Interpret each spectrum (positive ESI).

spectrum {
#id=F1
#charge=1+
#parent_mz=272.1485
55.055 <21.0> C4H7+, 67.055 <7.3> C5H7+, 69.070 <4.4> C5H9+, 81.070 <7.3> C6H9+, 83.086 <9.6> C6H11+
84.044 <43.6> C4H6NO+, 97.101 <33.2> C7H13+, 102.055 <34.2> C4H8NO2+, 107.085 <5.9> C8H11+, 125.096 <24.9> C8H13O+
130.050 <100.0> C5H8NO3+, 147.116 <4.6> C11H15+, 148.060 <97.4> C5H10NO4+, 225.102 <84.5>, 226.106 <29.7>
272.149 <18.9> C13H22NO5+ precursor
}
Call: The ion is C13H22NO5+. Likely class: Carboxylic acids and derivatives. tR 3.5 min.

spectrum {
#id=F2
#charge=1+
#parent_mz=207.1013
61.040 <6.3>, 83.049 <4.6> C5H7O+, 91.054 <12.4> C7H7+, 95.049 <4.7> C6H7O+, 105.070 <13.0> C8H9+
107.049 <10.8> C7H7O+, 117.070 <5.9> C9H9+, 119.086 <15.8> C9H11+, 129.070 <9.3> C10H9+, 133.101 <10.3> C10H13+
143.086 <16.4> C11H11+, 147.080 <100.0> C10H11O+, 147.117 <6.5>, 148.084 <4.9>, 161.096 <76.7> C11H13O+
171.080 <8.4> C12H11O+, 189.091 <70.2> C12H13O2+, 207.101 <42.2> C12H15O3+ precursor
}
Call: The ion is C12H15O3+. May be an in-source fragment. tR 3.7 min.

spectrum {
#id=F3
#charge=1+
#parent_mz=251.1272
79.054 <23.9> C6H7+, 81.070 <20.5> C6H9+, 85.028 <100.0>, 91.054 <29.5> C7H7+, 93.070 <26.5> C7H9+
105.070 <24.8> C8H9+, 131.086 <39.9> C10H11+, 133.065 <27.4> C9H9O+, 145.101 <55.7> C11H13+, 149.060 <51.7> C9H9O2+
169.101 <38.2>, 173.096 <36.8> C12H13O+, 187.112 <56.8> C13H15O+, 191.106 <49.8> C12H15O2+, 205.122 <29.9> C13H17O2+
215.107 <47.2> C14H15O2+, 233.117 <41.3> C14H17O3+, 251.123 <62.8>
}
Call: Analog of parthenolide (C=C1C(=O)OC2C1CCC(C)=CCCC1(C)OC21); mass difference +1.9793, +O -CH2. Likely C14H18O4, observed as [M+H]+. The link is tentative. tR 3.7 min.

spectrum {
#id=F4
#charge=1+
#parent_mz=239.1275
67.055 <26.0> C5H7+, 69.070 <31.4> C5H9+, 81.070 <43.3> C6H9+, 93.070 <35.0> C7H9+, 95.086 <56.2> C7H11+
105.070 <27.1> C8H9+, 107.086 <38.1> C8H11+, 109.101 <31.5> C8H13+, 119.086 <61.9> C9H11+, 121.065 <100.0> C8H9O+
133.101 <50.5> C10H13+, 135.117 <61.9> C10H15+, 147.117 <28.6> C11H15+, 161.132 <34.2> C12H17+, 175.148 <33.3>
179.107 <76.4> C11H15O2+, 196.133 <41.7>, 221.154 <32.8>
}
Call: The ion is C13H19O4+. tR 3.6 min.

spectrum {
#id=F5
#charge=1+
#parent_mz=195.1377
70.065 <10.7>, 79.054 <18.2> C6H7+, 81.070 <40.6> C6H9+, 93.070 <51.8> C7H9+, 95.086 <21.9> C7H11+
107.086 <32.8> C8H11+, 121.065 <11.9> C8H9O+, 121.101 <12.7> C9H13+, 131.085 <11.1> C10H11+, 133.101 <15.0> C10H13+
135.044 <17.1>, 135.080 <32.9> C9H11O+, 135.117 <100.0> C10H15+, 149.096 <16.7> C10H13O+, 149.133 <20.0> C11H17+
159.117 <11.1> C12H15+, 177.127 <25.3> C12H17O+, 195.138 <11.6> C12H19O2+ precursor
}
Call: Precursor ion composition C12H19O2+; no structure assigned. tR 3.5 min.

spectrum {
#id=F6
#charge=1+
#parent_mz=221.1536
79.054 <30.1> C6H7+, 81.070 <41.8> C6H9+, 93.070 <41.0> C7H9+, 95.086 <23.8> C7H11+, 105.034 <32.3> C7H5O+
105.070 <44.8> C8H9+, 107.085 <33.6> C8H11+, 119.086 <57.1> C9H11+, 121.101 <24.2> C9H13+, 132.970 <27.2>
133.101 <39.9> C10H13+, 135.117 <24.1> C10H15+, 149.996 <29.7>, 161.133 <100.0> C12H17+, 175.148 <23.2> C13H19+
185.133 <45.9> C14H17+, 203.143 <47.9> C14H19O+, 221.154 <73.3> C14H21O2+ precursor
}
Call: The ion is C14H21O2+. tR 3.6 min.

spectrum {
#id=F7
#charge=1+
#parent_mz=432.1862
81.070 <6.0> C6H9+, 107.049 <14.0> C7H7O+, 119.086 <4.4> C9H11+, 121.065 <32.1> C8H9O+, 133.101 <5.2> C10H13+
149.060 <4.7> C9H9O2+, 157.101 <7.8> C12H13+, 175.112 <7.0> C12H15O+, 177.127 <9.8> C12H17O+, 179.107 <100.0> C11H15O2+
180.110 <4.4>, 185.096 <6.2> C13H13O+, 202.131 <4.9>, 203.107 <24.3> C13H15O2+, 219.138 <6.4> C14H19O2+
221.117 <26.1> C13H17O3+, 221.152 <6.7>, 239.128 <36.6> C13H19O4+
}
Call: C19H30NO10+ fits the precursor and fragments; [M+NH4]+ of C19H26O10. Structure not assigned. tR 3.6 min.

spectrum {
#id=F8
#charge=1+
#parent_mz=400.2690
60.081 <15.0> C3H10N+, 81.070 <9.6> C6H9+, 85.028 <9.1> C4H5O2+, 93.070 <11.8> C7H9+, 95.086 <11.2> C7H11+
97.065 <16.4> C6H9O+, 105.070 <13.9> C8H9+, 119.085 <9.3> C9H11+, 121.101 <25.9> C9H13+, 133.101 <16.1> C10H13+
135.117 <6.1> C10H15+, 144.102 <7.7> C7H14NO2+, 161.132 <64.3> C12H17+, 179.143 <6.4> C12H19O+, 197.153 <12.7> C12H21O2+
221.154 <5.9> C14H21O2+, 224.128 <9.1> C12H18NO3+, 400.269 <100.0> C21H38NO6+ precursor
}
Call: The ion is C21H38NO6+. tR 3.6 min.

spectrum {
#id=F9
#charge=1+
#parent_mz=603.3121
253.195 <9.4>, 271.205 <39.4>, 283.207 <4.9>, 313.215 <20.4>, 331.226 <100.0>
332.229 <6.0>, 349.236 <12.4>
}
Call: Unknown. tR 3.5 min.

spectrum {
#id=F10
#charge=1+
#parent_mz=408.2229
55.055 <13.9> C4H7+, 81.070 <29.4> C6H9+, 83.086 <30.8> C6H11+, 95.085 <33.4> C7H11+, 105.070 <11.9> C8H9+
115.075 <24.7> C6H11O2+, 119.085 <20.2> C9H11+, 121.101 <16.1> C9H13+, 123.080 <12.5> C8H11O+, 127.075 <14.2> C7H11O2+
133.101 <13.9> C10H13+, 135.117 <20.5> C10H15+, 137.132 <86.0> C10H17+, 141.018 <19.2> C6H5O4+, 141.091 <12.9> C8H13O2+
161.132 <93.4> C12H17+, 179.143 <100.0> C12H19O+, 197.154 <22.4> C12H21O2+
}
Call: Likely formula C18H30O9 ([M+NH4]+, ion C18H34NO9+). tR 3.7 min.

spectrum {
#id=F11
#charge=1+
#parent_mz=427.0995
85.028 <8.4> C4H5O2+, 95.085 <10.2> C7H11+, 197.153 <7.9>, 199.022 <19.0> C6H8NaO6+, 215.107 <6.4> C14H15O2+
233.165 <8.3>, 251.068 <100.0> C14H12NaO3+, 251.125 <50.5>, 251.163 <7.8>, 251.175 <7.0>
251.201 <5.0>, 252.071 <6.8>, 427.102 <16.9> C20H20NaO9+ precursor
}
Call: Likely formula C20H20O9 ([M+Na]+, ion C20H20NaO9+). tR 3.7 min.
Possible structures for C20H20O9 [M+Na]+ (probability): Resveratrol-3-O-glucuronide, O=C(O)C1OC(Oc2cc(O)cc(C=Cc3ccc(O)cc3)c2)C(O)C(O)C1O: 0.24 | Resveratrol 4'-O-glucuronide, O=C(O)C1OC(Oc2ccc(C=Cc3cc(O)cc(O)c3)cc2)C(O)C(O)C1O: 0.23 | O=C(c1ccccc1)C(O)c1ccccc1OC1OC(C(=O)O)C(O)C(O)C1O: 0.03 | other: 0.50

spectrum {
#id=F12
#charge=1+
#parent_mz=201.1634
81.070 <11.2> C6H9+, 93.070 <13.1> C7H9+, 95.085 <15.2> C7H11+, 105.070 <18.0> C8H9+, 107.086 <18.6> C8H11+
114.128 <12.4>, 116.974 <12.9>, 119.085 <16.7> C9H11+, 131.086 <17.2> C10H11+, 132.969 <37.2>
145.065 <14.5>, 145.101 <52.0> C11H13+, 150.980 <22.1>, 159.117 <30.1> C12H15+, 160.964 <12.3>
173.132 <9.6> C13H17+, 178.975 <15.9>, 201.164 <100.0> C15H21+ precursor
}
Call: The ion is C15H21+. tR 3.6 min.

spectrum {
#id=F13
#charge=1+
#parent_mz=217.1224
61.040 <5.9>, 91.054 <5.9> C7H7+, 105.070 <9.8> C8H9+, 107.085 <6.7> C8H11+, 117.070 <6.8> C9H9+
129.070 <15.7> C10H9+, 131.086 <5.6> C10H11+, 133.065 <68.9> C9H9O+, 143.086 <8.3> C11H11+, 147.117 <7.4> C11H15+
157.101 <21.0> C12H13+, 171.117 <57.7> C13H15+, 175.112 <13.9> C12H15O+, 181.101 <7.2> C14H13+, 189.127 <25.6> C13H17O+
198.149 <5.2>, 199.112 <23.3> C14H15O+, 217.122 <100.0> C14H17O2+ precursor
}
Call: The ion is C14H17O2+. tR 3.6 min.

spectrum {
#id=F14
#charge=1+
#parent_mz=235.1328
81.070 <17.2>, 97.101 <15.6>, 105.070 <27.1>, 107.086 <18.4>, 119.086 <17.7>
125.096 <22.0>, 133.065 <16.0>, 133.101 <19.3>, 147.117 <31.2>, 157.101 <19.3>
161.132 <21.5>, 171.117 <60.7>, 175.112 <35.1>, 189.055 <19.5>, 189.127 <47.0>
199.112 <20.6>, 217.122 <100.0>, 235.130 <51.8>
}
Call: Unassigned. tR 3.5 min.

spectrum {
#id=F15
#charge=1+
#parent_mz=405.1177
85.028 <5.2> C4H5O2+, 105.033 <16.8> C7H5O+, 133.101 <9.5> C10H13+, 151.039 <33.6> C8H7O3+, 229.086 <100.0> C14H13O3+
230.089 <6.7>
}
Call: Likely formula C20H20O9 ([M+H]+, ion C20H21O9+). tR 3.7 min.
Possible structures for C20H20O9 [M+H]+ (probability): COc1ccc(C(=O)c2ccccc2)c(OC2OC(C(=O)O)C(O)C(O)C2O)c1 (in silico): 0.20 | other: 0.80

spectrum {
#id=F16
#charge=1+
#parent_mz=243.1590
69.070 <12.7> C5H9+, 81.070 <30.1> C6H9+, 93.070 <11.9> C7H9+, 95.085 <25.9> C7H11+, 97.065 <10.6> C6H9O+
105.070 <18.9> C8H9+, 119.085 <16.2> C9H11+, 133.101 <14.5> C10H13+, 135.117 <12.4> C10H15+, 137.133 <35.3> C10H17+
147.117 <14.6> C11H15+, 161.132 <57.9> C12H17+, 171.117 <15.6> C13H15+, 178.975 <11.5>, 179.143 <29.3> C12H19O+
189.127 <19.3> C13H17O+, 207.138 <19.9> C13H19O2+, 243.159 <100.0> C13H23O4+ precursor
}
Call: The ion is C13H23O4+. tR 3.6 min.

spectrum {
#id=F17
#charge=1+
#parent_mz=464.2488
61.040 <58.3>, 107.085 <32.3> C8H11+, 109.101 <37.5> C8H13+, 111.080 <37.5> C7H11O+, 125.096 <31.5> C8H13O+
147.117 <80.0> C11H15+, 153.127 <30.4> C10H17O+, 159.117 <37.7> C12H15+, 165.128 <24.6> C11H17O+, 189.164 <40.5> C14H21+
193.122 <39.0> C12H17O2+, 199.148 <29.3> C15H19+, 217.159 <57.8> C15H21O+, 229.144 <40.3> C12H21O4+, 235.133 <25.7> C14H19O3+
235.169 <100.0> C15H23O2+, 253.180 <83.5> C15H25O3+, 287.175 <24.0>
}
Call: Likely formula C21H34O10 ([M+NH4]+, ion C21H38NO10+). tR 3.6 min.

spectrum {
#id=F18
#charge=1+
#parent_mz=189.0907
61.040 <11.6>, 67.054 <11.9> C5H7+, 91.054 <14.1> C7H7+, 105.070 <23.7> C8H9+, 107.049 <22.2> C7H7O+
117.070 <14.4> C9H9+, 119.085 <16.1> C9H11+, 128.062 <12.2> C10H8+•, 129.070 <17.0> C10H9+, 130.050 <14.1>
133.101 <17.4> C10H13+, 143.086 <27.6> C11H11+, 145.065 <18.8> C10H9O+, 147.025 <27.4>, 147.080 <47.2> C10H11O+
161.096 <100.0> C11H13O+, 171.080 <19.5> C12H11O+, 189.090 <56.4> C12H13O2+ precursor
}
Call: The ion is C12H13O2+. tR 3.7 min.

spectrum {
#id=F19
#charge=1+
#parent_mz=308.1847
60.081 <5.4> C3H10N+, 79.054 <5.0> C6H7+, 85.028 <100.0> C4H5O2+, 93.070 <6.7> C7H9+, 119.085 <4.1> C9H11+
123.044 <17.2> C7H7O2+, 147.080 <19.4> C10H11O+, 165.091 <41.0> C10H13O2+, 244.112 <8.3>, 249.112 <31.2> C14H17O4+
290.117 <4.6>, 308.185 <28.6> C17H26NO4+ precursor
}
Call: The ion is C17H26NO4+. tR 3.5 min.

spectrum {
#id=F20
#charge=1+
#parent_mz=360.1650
60.081 <10.6>, 67.055 <11.4> C5H7+, 79.054 <21.4> C6H7+, 81.070 <24.9> C6H9+, 85.028 <100.0> C4H5O2+
86.032 <17.9>, 93.070 <44.8> C7H9+, 95.086 <24.1> C7H11+, 107.086 <12.7> C8H11+, 111.044 <19.6> C6H7O2+
121.101 <98.6> C9H13+, 123.081 <11.8> C8H11O+, 125.060 <10.9> C7H9O2+, 149.096 <31.4> C10H13O+, 167.107 <61.8> C10H15O2+
185.117 <41.8> C10H17O3+, 230.121 <28.1>, 259.085 <12.4>
}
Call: Likely formula C16H22O8 ([M+NH4]+, ion C16H26NO8+). tR 3.7 min.

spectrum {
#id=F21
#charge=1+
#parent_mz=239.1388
69.070 <5.0> C5H9+, 82.065 <5.0> C5H8N+, 94.065 <30.3> C6H8N+, 108.081 <4.1> C7H10N+, 119.086 <4.1> C9H11+
121.065 <12.7> C8H9O+, 140.071 <5.7> C7H10NO2+, 150.128 <50.1> C10H16N+, 161.133 <4.5>, 179.107 <9.4> C11H15O2+
193.134 <7.8> C11H17N2O+, 196.133 <100.0> C11H18NO2+, 197.137 <4.8>, 221.153 <4.3>, 222.113 <4.2> C12H16NO3+
239.139 <20.4> C12H19N2O3+ precursor
}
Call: Formula only (level 4): C12H18N2O3, [M+H]+. tR 3.5 min.

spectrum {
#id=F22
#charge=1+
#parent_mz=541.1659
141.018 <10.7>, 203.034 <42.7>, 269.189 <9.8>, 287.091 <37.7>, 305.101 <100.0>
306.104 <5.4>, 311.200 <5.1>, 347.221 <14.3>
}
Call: No annotation. tR 3.5 min.

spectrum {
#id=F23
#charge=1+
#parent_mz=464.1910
112.076 <4.0> C6H10NO+, 137.060 <14.3> C8H9O2+, 152.107 <4.2> C9H14NO+, 203.070 <100.0> C12H11O3+, 204.074 <5.4>
288.159 <85.3> C17H22NO3+, 289.162 <7.4>, 464.191 <10.7> C23H30NO9+ precursor
}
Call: Likely formula C23H29NO9 ([M+H]+, ion C23H30NO9+). Likely class: Organooxygen compounds. tR 3.6 min.
Possible structures for C23H29NO9 [M+H]+ (probability): COc1cc(C=CC=CC(=O)N2CCCCC2)ccc1OC1OC(C(=O)O)C(O)C(O)C1O (in silico): 0.21 | COc1ccc(C=CC=CC(=O)N2CCCCC2)cc1OC1OC(C(=O)O)C(O)C(O)C1O (in silico): 0.03 | other: 0.76

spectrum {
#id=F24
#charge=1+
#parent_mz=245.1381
97.065 <17.6> C6H9O+, 107.085 <17.0> C8H11+, 111.044 <16.1> C6H7O2+, 121.101 <63.2> C9H13+, 131.086 <20.2> C10H11+
144.992 <18.8>, 145.101 <39.0> C11H13+, 149.096 <32.8> C10H13O+, 163.003 <52.1>, 163.112 <47.4> C11H15O+
167.107 <39.5> C10H15O2+, 170.060 <55.6>, 173.096 <28.6> C12H13O+, 181.122 <30.2> C11H17O2+, 185.117 <17.7> C10H17O3+
191.107 <100.0> C12H15O2+, 209.117 <60.2> C12H17O3+, 227.128 <50.2> C12H19O4+
}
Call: Likely formula C12H20O5 ([M+H]+, ion C12H21O5+). tR 3.5 min.

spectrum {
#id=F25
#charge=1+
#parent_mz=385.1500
81.070 <5.9> C6H9+, 85.029 <12.4> C4H5O2+, 95.086 <5.8> C7H11+, 107.085 <5.3> C8H11+, 121.101 <5.4> C9H13+
133.101 <6.8> C10H13+, 145.101 <6.0> C11H13+, 149.096 <6.0> C10H13O+, 151.112 <30.8> C10H15O+, 163.111 <6.0> C11H15O+
163.148 <7.0> C12H19+, 167.107 <22.2> C10H15O2+, 181.135 <7.5>, 191.107 <17.2> C12H15O2+, 191.154 <5.5>
209.116 <100.0> C12H17O3+, 209.165 <5.6>, 210.120 <5.5>
}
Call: The ion is C18H25O9+. tR 3.5 min.

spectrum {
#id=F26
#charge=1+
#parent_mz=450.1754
86.096 <12.3> C5H12N+, 112.076 <5.2> C6H10NO+, 123.044 <5.4> C7H7O2+, 152.107 <6.1> C9H14NO+, 161.060 <5.4> C10H9O2+
189.055 <65.0> C11H9O3+, 274.143 <100.0> C16H20NO3+, 275.146 <6.6>, 450.176 <27.4> C22H28NO9+ precursor
}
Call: Likely formula C22H27NO9 ([M+H]+, ion C22H28NO9+). Likely class: Organooxygen compounds. tR 3.5 min.
Possible structures for C22H27NO9 [M+H]+ (probability): O=C(O)C1OC(Oc2cc(C=CC=CC(=O)N3CCCCC3)ccc2O)C(O)C(O)C1O: 0.17 | O=C(O)C1OC(Oc2ccc(C=CC=CC(=O)N3CCCCC3)cc2O)C(O)C(O)C1O (in silico): 0.06 | other: 0.77

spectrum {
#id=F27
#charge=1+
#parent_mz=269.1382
79.054 <38.0> C6H7+, 91.054 <33.0> C7H7+, 93.070 <31.5> C7H9+, 105.070 <28.8> C8H9+, 107.049 <24.3> C7H7O+
121.065 <49.0> C8H9O+, 131.085 <46.2> C10H11+, 145.101 <74.1> C11H13+, 149.060 <59.1> C9H9O2+, 155.085 <23.8> C12H11+
159.117 <27.9> C12H15+, 169.101 <58.8> C13H13+, 173.096 <56.4> C12H13O+, 187.112 <85.7> C13H15O+, 191.107 <61.5> C12H15O2+
205.122 <42.0> C13H17O2+, 215.107 <100.0> C14H15O2+, 233.117 <90.7> C14H17O3+
}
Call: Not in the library, but it fragments like Verrucarol (CC1=CC2OC3CC(O)C(C)(C2(CO)CC1)C31CO1) offset by +1.9793 = +O -CH2. Formula C14H20O5, [M+H]+. Treat the relationship as a lead only. tR 3.7 min.

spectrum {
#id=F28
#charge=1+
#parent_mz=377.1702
81.070 <16.8> C6H9+, 85.029 <10.8> C4H5O2+, 95.086 <10.9> C7H11+, 107.086 <12.0> C8H11+, 121.101 <12.4> C9H13+
135.117 <12.0> C10H15+, 167.107 <15.8> C10H15O2+, 188.071 <37.9> C11H10NO2+, 197.081 <100.0> C10H13O4+, 201.127 <13.2> C14H17O+
205.097 <12.7> C11H13N2O2+, 237.149 <16.6> C14H21O3+, 287.175 <13.4> C17H23N2O2+, 313.154 <15.8> C18H21N2O3+, 315.170 <15.3> C18H23N2O3+
331.166 <13.8> C18H23N2O4+, 359.160 <56.7> C19H23N2O5+, 377.168 <13.5> C19H25N2O6+ precursor
}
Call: Likely formula C19H24N2O6 ([M+H]+, ion C19H25N2O6+). tR 3.5 min.

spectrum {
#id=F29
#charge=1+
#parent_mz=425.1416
61.040 <4.5>, 95.085 <5.1> C7H11+, 121.065 <6.7> C8H9O+, 135.117 <8.3> C10H15+, 149.133 <12.3> C11H17+
153.127 <14.2> C10H17O+, 171.138 <16.0> C10H19O2+, 187.109 <5.5> C11H16NaO+, 191.107 <4.3> C12H15O2+, 195.138 <4.2> C12H19O2+
213.148 <14.5> C12H21O3+, 231.099 <24.3> C12H16NaO3+, 249.110 <100.0> C12H18NaO4+, 249.147 <20.8> C13H22NaO3+, 250.113 <8.1>
365.233 <8.1>, 425.139 <17.6> C18H26NaO10+ precursor
}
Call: Likely formula C18H26O10 ([M+Na]+, ion C18H26NaO10+). tR 3.5 min.

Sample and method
Species: Homo sapiens
MS platform: Q Exactive
Preparation in this study: Urine analyzed by C18 reversed-phase UHPLC on a Q Exactive mass spectrometer in positive ionization mode.
Method: C18 RP-UHPLC positive mode, Q Exactive
Clinical group: type 1 diabetes
Material: urine
Data set: SEED Grants - - Urine
Tags: GNPS, Urine, SEED Grants, Metabolomics
